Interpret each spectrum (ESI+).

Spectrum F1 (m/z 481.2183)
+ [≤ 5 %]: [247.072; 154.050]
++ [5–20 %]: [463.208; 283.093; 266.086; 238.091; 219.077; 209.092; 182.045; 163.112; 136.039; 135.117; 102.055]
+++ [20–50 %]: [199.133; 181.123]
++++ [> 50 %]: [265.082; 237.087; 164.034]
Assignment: Ion C23H33N2O9+, likely [M+H]+ of C23H32N2O9; structure open. Likely class: Benzene and substituted derivatives. RT 276 s.
Fragment ions: 463.208 C23H31N2O8+ (loss of H2O) | 283.093 C12H15N2O6+ (loss of C11H18O3) | 265.082 C12H13N2O5+ | 247.072 C12H11N2O4+ | 237.087 C11H13N2O4+ | 219.077 C11H11N2O3+ | 209.092 C10H13N2O3+ | 199.133 C11H19O3+ | 182.045 C8H8NO4+ | 181.123 C11H17O2+ | 164.034 C8H6NO3+ | 163.112 C11H15O+ | 136.039 C7H6NO2+ | 135.117 C10H15+ | 102.055 C4H8NO2+

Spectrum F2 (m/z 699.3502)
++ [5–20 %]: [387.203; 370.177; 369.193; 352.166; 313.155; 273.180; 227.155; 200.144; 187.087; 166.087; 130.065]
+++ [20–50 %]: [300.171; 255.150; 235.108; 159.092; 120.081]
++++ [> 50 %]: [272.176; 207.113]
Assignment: Ion C38H47N6O7+, likely [M+H]+ of C38H46N6O7; structure open. Likely class: Polypeptides. RT 277 s.
Ranked candidates for C38H46N6O7 [M+H]+: CCC(C)C(NC(=O)C(N)Cc1c[nH]c2ccccc12)C(=O)NC(CO)C(=O)NC(Cc1ccccc1)C(=O)NC(Cc1ccccc1)C(=O)O (in silico): 13% | CC(C)CC(NC(=O)C(N)Cc1c[nH]c2ccccc12)C(=O)NC(CO)C(=O)NC(Cc1ccccc1)C(=O)NC(Cc1ccccc1)C(=O)O (in silico): 4% | not listed: 83%
Fragment ions: 387.203 C20H27N4O4+ | 370.177 C20H24N3O4+ | 352.166 C20H22N3O3+ | 313.155 C18H21N2O3+ | 300.171 C17H22N3O2+ | 272.176 C16H22N3O+ | 255.150 C16H19N2O+ | 235.108 C12H15N2O3+ | 227.155 C15H19N2+ | 207.113 C11H15N2O2+ | 200.144 C14H18N+ | 187.087 C11H11N2O+ | 166.087 C9H12NO2+ | 159.092 C10H11N2+ | 130.065 C9H8N+ | 120.081 C8H10N+

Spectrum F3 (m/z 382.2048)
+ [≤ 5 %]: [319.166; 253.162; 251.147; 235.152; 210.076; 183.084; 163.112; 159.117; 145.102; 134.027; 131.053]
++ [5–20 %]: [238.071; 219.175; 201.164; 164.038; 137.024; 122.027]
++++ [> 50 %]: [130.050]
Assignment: Ion formula probably C20H32NO4S+. Likely class: Carboxylic acids and derivatives. RT 277 s.
Fragment ions: 219.175 C15H23O+ (loss of C5H9NO3S) | 201.164 C15H21+ (loss of C5H11NO4S) | 164.038 C5H10NO3S+ | 145.102 C11H13+ | 137.024 C7H5O3+ | 130.050 C5H8NO3+ | 122.027 C3H8NO2S+

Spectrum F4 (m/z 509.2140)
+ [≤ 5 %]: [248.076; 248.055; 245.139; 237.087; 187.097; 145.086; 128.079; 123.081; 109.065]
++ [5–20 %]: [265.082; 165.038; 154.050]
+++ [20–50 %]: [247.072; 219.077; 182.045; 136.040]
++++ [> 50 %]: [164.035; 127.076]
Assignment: Composition C24H33N2O10+; not identified further. RT 279 s.
Fragment ions: 265.082 C12H13N2O5+ | 248.055 C12H10NO5+ | 247.072 C12H11N2O4+ | 245.139 C12H21O5+ | 219.077 C11H11N2O3+ | 182.045 C8H8NO4+ | 164.035 C8H6NO3+ | 154.050 C7H8NO3+ | 136.040 C7H6NO2+ | 127.076 C7H11O2+

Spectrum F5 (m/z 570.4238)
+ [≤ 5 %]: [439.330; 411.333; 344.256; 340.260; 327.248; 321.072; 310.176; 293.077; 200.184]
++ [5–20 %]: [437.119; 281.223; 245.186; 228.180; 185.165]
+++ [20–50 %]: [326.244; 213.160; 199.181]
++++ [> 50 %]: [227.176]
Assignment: Ion C29H56N5O6+, likely [M+H]+ of C29H55N5O6; structure open. Likely class: Carboxylic acids and derivatives. RT 279 s.
Fragment ions: 326.244 C17H32N3O3+ | 281.223 C16H29N2O2+ | 245.186 C12H25N2O3+ | 227.176 C12H23N2O2+ | 213.160 C11H21N2O2+ | 199.181 C11H23N2O+ | 185.165 C10H21N2O+

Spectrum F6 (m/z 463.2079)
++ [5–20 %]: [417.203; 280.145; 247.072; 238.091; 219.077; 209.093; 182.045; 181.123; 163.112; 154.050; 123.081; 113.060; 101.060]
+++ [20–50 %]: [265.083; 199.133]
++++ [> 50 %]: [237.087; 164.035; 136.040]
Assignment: Ion C23H31N2O8+, likely [M+H]+ of C23H30N2O8; structure open. Likely class: Benzene and substituted derivatives. RT 285 s.
Fragment ions: 417.203 C22H29N2O6+ (loss of CH2O2) | 265.083 C12H13N2O5+ (loss of C11H18O3) | 247.072 C12H11N2O4+ | 237.087 C11H13N2O4+ | 219.077 C11H11N2O3+ | 209.093 C10H13N2O3+ | 199.133 C11H19O3+ | 182.045 C8H8NO4+ | 181.123 C11H17O2+ | 164.035 C8H6NO3+ | 163.112 C11H15O+ | 154.050 C7H8NO3+ | 136.040 C7H6NO2+ | 123.081 C8H11O+ | 113.060 C6H9O2+ | 101.060 C5H9O2+

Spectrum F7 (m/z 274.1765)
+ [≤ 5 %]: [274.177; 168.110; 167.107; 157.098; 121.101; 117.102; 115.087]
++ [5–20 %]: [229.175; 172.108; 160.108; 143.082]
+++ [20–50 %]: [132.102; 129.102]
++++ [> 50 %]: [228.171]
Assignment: Ion C12H24N3O4+, likely [M+H]+ of C12H23N3O4; structure open. Likely class: Carboxylic acids and derivatives. RT 289 s.
Fragment ions: 274.177 C12H24N3O4+ (precursor) | 228.171 C11H22N3O2+ (loss of CH2O2) | 172.108 C7H14N3O2+ (loss of C5H10O2) | 160.108 C6H14N3O2+ (loss of C6H10O2) | 143.082 C6H11N2O2+ (loss of C6H13NO2) | 132.102 C6H14NO2+ (loss of C6H10N2O2) | 129.102 C6H13N2O+ (loss of C6H11NO3)

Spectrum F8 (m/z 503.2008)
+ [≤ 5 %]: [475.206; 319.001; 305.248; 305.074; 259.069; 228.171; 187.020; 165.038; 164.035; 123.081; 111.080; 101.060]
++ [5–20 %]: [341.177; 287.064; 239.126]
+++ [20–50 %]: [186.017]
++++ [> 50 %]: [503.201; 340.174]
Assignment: Ion C23H32N2NaO9+, likely [M+Na]+ of C23H32N2O9; structure open. RT 289 s.
Fragment ions: 503.201 C23H32N2NaO9+ (precursor) | 475.206 C22H32N2NaO8+ (loss of CO) | 287.064 C12H12N2NaO5+ | 259.069 C11H12N2NaO4+ | 239.126 C11H20NaO4+ | 186.017 C8H5NNaO3+

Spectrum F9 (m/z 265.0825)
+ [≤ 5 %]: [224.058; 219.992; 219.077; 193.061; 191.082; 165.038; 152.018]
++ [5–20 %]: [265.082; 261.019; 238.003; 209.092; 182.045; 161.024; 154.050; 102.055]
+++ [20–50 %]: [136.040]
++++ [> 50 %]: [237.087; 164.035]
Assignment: Composition C12H13N2O5+; not identified further. RT 290 s.
Fragment ions: 265.082 C12H13N2O5+ (precursor) | 237.087 C11H13N2O4+ (loss of CO) | 219.077 C11H11N2O3+ (loss of CH2O2) | 209.092 C10H13N2O3+ (loss of C2O2) | 182.045 C8H8NO4+ (loss of C4H5NO) | 164.035 C8H6NO3+ (loss of C4H7NO2) | 161.024 C9H5O3+ (loss of C3H8N2O2) | 154.050 C7H8NO3+ (loss of C5H5NO2) | 136.040 C7H6NO2+ (loss of C5H7NO3) | 102.055 C4H8NO2+ (loss of C8H5NO3)

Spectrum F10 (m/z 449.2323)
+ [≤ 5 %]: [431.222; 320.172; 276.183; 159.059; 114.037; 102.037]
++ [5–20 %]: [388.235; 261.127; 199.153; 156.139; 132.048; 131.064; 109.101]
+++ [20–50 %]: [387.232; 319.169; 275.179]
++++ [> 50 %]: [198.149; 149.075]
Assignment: Ion C20H37N2O7S+, likely [M+H]+ of C20H36N2O7S; structure open. Likely class: Carboxylic acids and derivatives. RT 291 s.
Fragment ions: 431.222 C20H35N2O6S+ (loss of H2O) | 387.232 C19H35N2O4S+ (loss of CH2O3) | 319.169 C14H27N2O4S+ (loss of C6H10O3) | 275.179 C13H27N2O2S+ (loss of C7H10O5) | 261.127 C11H21N2O3S+ (loss of C9H16O4) | 198.149 C11H20NO2+ | 159.059 C6H11N2OS+ | 156.139 C9H18NO+ | 149.075 C5H13N2OS+ | 132.048 C5H10NOS+ | 131.064 C5H11N2S+ | 114.037 C5H8NS+ | 109.101 C8H13+ | 102.037 C4H8NS+

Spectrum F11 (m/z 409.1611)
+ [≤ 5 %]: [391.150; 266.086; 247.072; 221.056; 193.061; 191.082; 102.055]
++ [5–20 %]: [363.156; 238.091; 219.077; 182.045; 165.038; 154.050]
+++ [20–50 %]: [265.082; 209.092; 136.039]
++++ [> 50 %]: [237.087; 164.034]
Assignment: Ion C19H25N2O8+, likely [M+H]+ of C19H24N2O8; structure open. Likely class: Benzene and substituted derivatives. RT 294 s.
Ranked candidates for C19H24N2O8 [M+H]+: CCC1C(=O)OC(C)C(NC(=O)c2cccc(NC=O)c2O)C(=O)OC(C)C1O: 56% | CCC1OC(=O)C(NC(=O)c2cccc(NC=O)c2O)C(C)OC(=O)C(C)C1O (in silico): 3% | not listed: 41%
Fragment ions: 363.156 C18H23N2O6+ (loss of CH2O2) | 265.082 C12H13N2O5+ (loss of C7H12O3) | 237.087 C11H13N2O4+ (loss of C8H12O4) | 221.056 C10H9N2O4+ (loss of C9H16O4) | 219.077 C11H11N2O3+ (loss of C8H14O5) | 209.092 C10H13N2O3+ | 182.045 C8H8NO4+ | 164.034 C8H6NO3+ | 154.050 C7H8NO3+ | 136.039 C7H6NO2+

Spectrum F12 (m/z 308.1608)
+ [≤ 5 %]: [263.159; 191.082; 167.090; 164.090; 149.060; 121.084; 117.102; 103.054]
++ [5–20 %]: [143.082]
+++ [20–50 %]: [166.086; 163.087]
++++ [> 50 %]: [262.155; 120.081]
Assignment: Ion C15H22N3O4+, likely [M+H]+ of C15H21N3O4; structure open. Likely class: Carboxylic acids and derivatives. RT 294 s.
Fragment ions: 262.155 C14H20N3O2+ (loss of CH2O2) | 166.086 C9H12NO2+ (loss of C6H10N2O2) | 163.087 C9H11N2O+ (loss of C6H11NO3) | 143.082 C6H11N2O2+ (loss of C9H11NO2) | 120.081 C8H10N+ (loss of C7H12N2O4)

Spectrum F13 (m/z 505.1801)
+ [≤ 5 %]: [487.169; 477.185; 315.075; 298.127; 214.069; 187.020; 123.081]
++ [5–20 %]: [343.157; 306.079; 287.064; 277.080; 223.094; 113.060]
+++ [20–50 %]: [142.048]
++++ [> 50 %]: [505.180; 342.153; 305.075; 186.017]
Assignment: Ion C22H30N2NaO10+, likely [M+Na]+ of C22H30N2O10; structure open. RT 298 s.
Fragment ions: 505.180 C22H30N2NaO10+ (precursor) | 477.185 C21H30N2NaO9+ (loss of CO) | 305.075 C12H14N2NaO6+ | 298.127 C12H21NNaO6+ | 287.064 C12H12N2NaO5+ | 277.080 C11H14N2NaO5+ | 223.094 C10H16NaO4+ | 186.017 C8H5NNaO3+ | 142.048 C4H9NNaO3+ | 113.060 C6H9O2+

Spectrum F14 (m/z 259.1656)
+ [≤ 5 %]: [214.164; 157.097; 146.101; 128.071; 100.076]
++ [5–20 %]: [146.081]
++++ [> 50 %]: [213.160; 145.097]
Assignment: Ion C12H23N2O4+, likely [M+H]+ of C12H22N2O4; structure open. Likely class: Carboxylic acids and derivatives. RT 299 s.
Ranked candidates for C12H22N2O4 [M+H]+: CC(C)CC(=NO)C(=O)NC(CC(C)C)C(=O)O: 36% | not listed: 64%
Fragment ions: 213.160 C11H21N2O2+ (loss of CH2O2) | 146.081 C6H12NO3+ (loss of C6H11NO) | 145.097 C6H13N2O2+ (loss of C6H10O2) | 100.076 C5H10NO+ (loss of C7H13NO3)

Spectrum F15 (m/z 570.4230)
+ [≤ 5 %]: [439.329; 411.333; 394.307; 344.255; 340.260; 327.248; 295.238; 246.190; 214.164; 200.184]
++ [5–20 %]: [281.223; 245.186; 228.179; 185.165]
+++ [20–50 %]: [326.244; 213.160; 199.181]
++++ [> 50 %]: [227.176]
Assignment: Ion C29H56N5O6+, likely [M+H]+ of C29H55N5O6; structure open. Likely class: Carboxylic acids and derivatives. RT 301 s.
Fragment ions: 411.333 C22H43N4O3+ (loss of C7H13NO3) | 344.255 C17H34N3O4+ | 340.260 C18H34N3O3+ | 326.244 C17H32N3O3+ | 281.223 C16H29N2O2+ | 245.186 C12H25N2O3+ | 227.176 C12H23N2O2+ | 213.160 C11H21N2O2+ | 199.181 C11H23N2O+ | 185.165 C10H21N2O+

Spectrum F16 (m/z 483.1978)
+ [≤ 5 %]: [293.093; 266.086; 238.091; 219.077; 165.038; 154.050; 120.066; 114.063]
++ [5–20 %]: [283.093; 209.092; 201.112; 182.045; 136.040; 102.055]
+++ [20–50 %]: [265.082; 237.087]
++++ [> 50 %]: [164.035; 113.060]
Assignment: Ion C22H31N2O10+, likely [M+H]+ of C22H30N2O10; structure open. RT 302 s.
Fragment ions: 283.093 C12H15N2O6+ | 265.082 C12H13N2O5+ | 237.087 C11H13N2O4+ | 209.092 C10H13N2O3+ | 201.112 C10H17O4+ | 182.045 C8H8NO4+ | 164.035 C8H6NO3+ | 136.040 C7H6NO2+ | 113.060 C6H9O2+ | 102.055 C4H8NO2+

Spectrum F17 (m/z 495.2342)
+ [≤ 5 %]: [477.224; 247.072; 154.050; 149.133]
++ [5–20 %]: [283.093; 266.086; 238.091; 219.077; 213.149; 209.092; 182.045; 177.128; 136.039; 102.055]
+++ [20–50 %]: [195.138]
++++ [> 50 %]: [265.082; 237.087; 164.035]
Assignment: Ion C24H35N2O9+, likely [M+H]+ of C24H34N2O9; structure open. Likely class: Benzene and substituted derivatives. RT 302 s.
Fragment ions: 283.093 C12H15N2O6+ | 265.082 C12H13N2O5+ | 247.072 C12H11N2O4+ | 237.087 C11H13N2O4+ | 219.077 C11H11N2O3+ | 213.149 C12H21O3+ | 209.092 C10H13N2O3+ | 195.138 C12H19O2+ | 182.045 C8H8NO4+ | 177.128 C12H17O+ | 164.035 C8H6NO3+ | 136.039 C7H6NO2+ | 102.055 C4H8NO2+

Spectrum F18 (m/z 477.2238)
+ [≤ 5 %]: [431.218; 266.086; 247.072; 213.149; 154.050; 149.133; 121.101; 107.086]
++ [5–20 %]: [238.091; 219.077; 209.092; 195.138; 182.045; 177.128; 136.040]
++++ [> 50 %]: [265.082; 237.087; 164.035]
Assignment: Ion C24H33N2O8+, likely [M+H]+ of C24H32N2O8; structure open. Likely class: Benzene and substituted derivatives. RT 302 s.
Ranked candidates for C24H32N2O8 [M+H]+: CC1OC(=O)C(CC2CCCCC2)C(O)C(C)OC(=O)C1NC(=O)c1cccc(NC=O)c1O: 19% | CCCCC1C(=O)OC(C)C(NC(=O)c2cccc(NC=O)c2O)C(=O)OC(C)C1CC(C)=O (in silico): 3% | not listed: 78%
Fragment ions: 265.082 C12H13N2O5+ | 237.087 C11H13N2O4+ | 219.077 C11H11N2O3+ | 213.149 C12H21O3+ | 209.092 C10H13N2O3+ | 195.138 C12H19O2+ | 182.045 C8H8NO4+ | 177.128 C12H17O+ | 164.035 C8H6NO3+ | 136.040 C7H6NO2+

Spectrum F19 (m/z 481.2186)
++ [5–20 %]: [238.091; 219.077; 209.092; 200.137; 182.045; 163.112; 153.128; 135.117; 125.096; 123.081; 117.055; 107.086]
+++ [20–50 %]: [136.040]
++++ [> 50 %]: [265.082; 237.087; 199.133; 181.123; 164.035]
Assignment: Ion C23H33N2O9+, likely [M+H]+ of C23H32N2O9; structure open. Likely class: Benzene and substituted derivatives. RT 303 s.
Fragment ions: 265.082 C12H13N2O5+ | 237.087 C11H13N2O4+ | 219.077 C11H11N2O3+ | 209.092 C10H13N2O3+ | 199.133 C11H19O3+ | 182.045 C8H8NO4+ | 181.123 C11H17O2+ | 164.035 C8H6NO3+ | 163.112 C11H15O+ | 153.128 C10H17O+ | 136.040 C7H6NO2+ | 135.117 C10H15+ | 125.096 C8H13O+ | 123.081 C8H11O+ | 117.055 C5H9O3+ | 107.086 C8H11+

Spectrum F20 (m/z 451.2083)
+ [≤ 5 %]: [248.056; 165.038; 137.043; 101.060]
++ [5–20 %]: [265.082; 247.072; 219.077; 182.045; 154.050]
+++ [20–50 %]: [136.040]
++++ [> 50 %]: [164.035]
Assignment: Ion C22H31N2O8+, likely [M+H]+ of C22H30N2O8; structure open. Likely class: Benzene and substituted derivatives. RT 305 s.
Ranked candidates for C22H30N2O8 [M+H]+: Urauchimycin A, CCC(C)CC1C(=O)OC(C)C(NC(=O)c2cccc(NC=O)c2O)C(=O)OC(C)C1O: 16% | Urauchimycin B, CC(C)CCC1C(=O)OC(C)C(NC(=O)c2cccc(NC=O)c2O)C(=O)OC(C)C1O: 11% | Kitamycin C, CCCCCC1C(=O)OC(C)C(NC(=O)c2cccc(NC=O)c2O)C(=O)OC(C)C1O: 7% | not listed: 66%
Fragment ions: 265.082 C12H13N2O5+ (loss of C10H18O3) | 247.072 C12H11N2O4+ | 219.077 C11H11N2O3+ | 182.045 C8H8NO4+ | 164.035 C8H6NO3+ | 154.050 C7H8NO3+ | 136.040 C7H6NO2+

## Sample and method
Source: Streptomyces sp.
Mass spectrometer: Q Exactive
Preparation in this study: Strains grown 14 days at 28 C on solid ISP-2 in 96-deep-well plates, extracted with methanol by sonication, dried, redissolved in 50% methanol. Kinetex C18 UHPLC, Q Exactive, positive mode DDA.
Medium: ISP-2 agar
Extract: methanol
Material: culture extract
Time: 14 days
Method: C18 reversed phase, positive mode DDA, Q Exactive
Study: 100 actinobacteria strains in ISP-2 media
